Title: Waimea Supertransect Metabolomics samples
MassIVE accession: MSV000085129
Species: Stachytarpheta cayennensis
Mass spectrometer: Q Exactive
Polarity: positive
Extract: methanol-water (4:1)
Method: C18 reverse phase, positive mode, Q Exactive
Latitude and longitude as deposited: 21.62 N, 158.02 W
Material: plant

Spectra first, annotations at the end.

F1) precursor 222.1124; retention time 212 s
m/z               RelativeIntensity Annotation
79.0547           0.017
130.0651          0.068             C9H8N+ (loss of C3H8O3)
148.0757          0.016
158.0600          0.249             C10H8NO+ (loss of C2H8O2)
160.0755          0.024
190.0861          0.745             C11H12NO2+ (loss of CH4O)
191.0943          0.018
192.1019          0.060             C11H14NO2+ (loss of CH2O)
222.1122          1.000             precursor
F2) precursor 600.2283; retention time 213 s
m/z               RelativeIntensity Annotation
135.0437          0.056             C8H7O2+
149.0598          0.047             C9H9O2+
163.0393          0.037
177.0546          0.277             C10H9O3+
191.0704          0.034
193.0492          0.044             C10H9O4+
195.0651          0.514             C10H11O4+
209.0807          1.000             C11H13O4+
211.0599          0.574             C10H11O5+
337.0920          0.025
F3) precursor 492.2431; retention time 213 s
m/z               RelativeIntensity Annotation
85.0289           0.441             C4H5O2+
105.0186          0.422             C3H5O4+
121.1013          0.633             C9H13+
127.0391          0.505             C6H7O3+
133.1012          0.781             C10H13+
173.1324          0.514             C13H17+
191.1429          1.000             C13H19O+
209.1535          0.586             C13H21O2+
211.0964          0.513             C11H15O4+
227.1640          0.898             C13H23O3+
F4) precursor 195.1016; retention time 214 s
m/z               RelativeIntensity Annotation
79.0548           0.115             C6H7+
81.0704           0.196             C6H9+
93.0339           0.151             C6H5O+
107.0858          0.272             C8H11+ (loss of C3H4O3)
109.0650          0.111             C7H9O+ (loss of C4H6O2)
117.0700          0.355             C9H9+ (loss of C2H6O3)
135.0803          1.000             C9H11O+ (loss of C2H4O2)
145.0646          0.146             C10H9O+ (loss of CH6O2)
163.0751          0.229             C10H11O2+ (loss of CH4O)
195.1014          0.173             precursor
F5) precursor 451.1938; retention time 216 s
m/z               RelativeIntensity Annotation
119.0859          0.087             C9H11+
145.1013          0.083             C11H13+
187.1481          0.094             C14H19+
199.1481          0.069             C15H19+
201.1636          0.104             C15H21+
257.1508          0.086             C15H22NaO2+
275.1615          0.115             C15H24NaO3+
405.3120          0.083
433.1830          0.107             C21H30NaO8+ (loss of H2O)
451.1933          1.000             precursor
F6) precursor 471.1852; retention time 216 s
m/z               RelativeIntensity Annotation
97.0288           0.141             C5H5O2+
123.0806          0.224             C8H11O+
143.0338          0.208             C6H7O4+
149.0960          0.171             C10H13O+
151.0753          0.246             C9H11O2+
161.1323          0.191             C12H17+
163.0387          0.155             C9H7O3+
165.1274          0.114             C11H17O+
189.1273          0.690             C13H17O+
207.1378          1.000             C13H19O2+
F7) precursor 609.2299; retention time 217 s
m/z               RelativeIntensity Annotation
173.0574          0.133             C9H10NaO2+
177.0553          0.051             C10H9O3+
195.0652          0.186             C10H11O4+
217.0471          0.291             C10H10NaO4+
259.0571          0.065             C12H12NaO5+
301.0673          0.077
345.0951          0.056             C16H18NaO7+
361.0891          1.000             C16H18NaO8+
363.1063          0.054             C16H20NaO8+
609.2292          0.841             precursor
F8) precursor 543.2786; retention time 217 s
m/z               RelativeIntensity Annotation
85.0289           0.382             C4H5O2+
107.0858          0.128             C8H11+
119.0858          0.141             C9H11+
159.1167          0.635             C12H15+
173.1323          0.291             C13H17+
175.1481          0.179             C13H19+
177.1273          1.000             C12H17O+
199.1480          0.218             C15H19+
217.1587          0.706             C15H21O+
235.1691          0.631             C15H23O2+

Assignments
F1 (222.1124): The ion is C12H16NO3+.
F2 (600.2283): C27H38NO14+; most likely C27H34O14 as [M+NH4]+. No structure assigned.
F3 (492.2431): C22H38NO11+; most likely C22H34O11 as [M+NH4]+. No structure assigned.
F4 (195.1016): The ion is C11H15O3+.
F5 (451.1938): C21H32NaO9+; most likely C21H32O9 as [M+Na]+. No structure assigned.
F6 (471.1852): The ion is C22H31O11+.
F7 (609.2299): C31H38NaO11+; most likely C31H38O11 as [M+Na]+. No structure assigned.
F8 (543.2786): The ion is C27H43O11+.
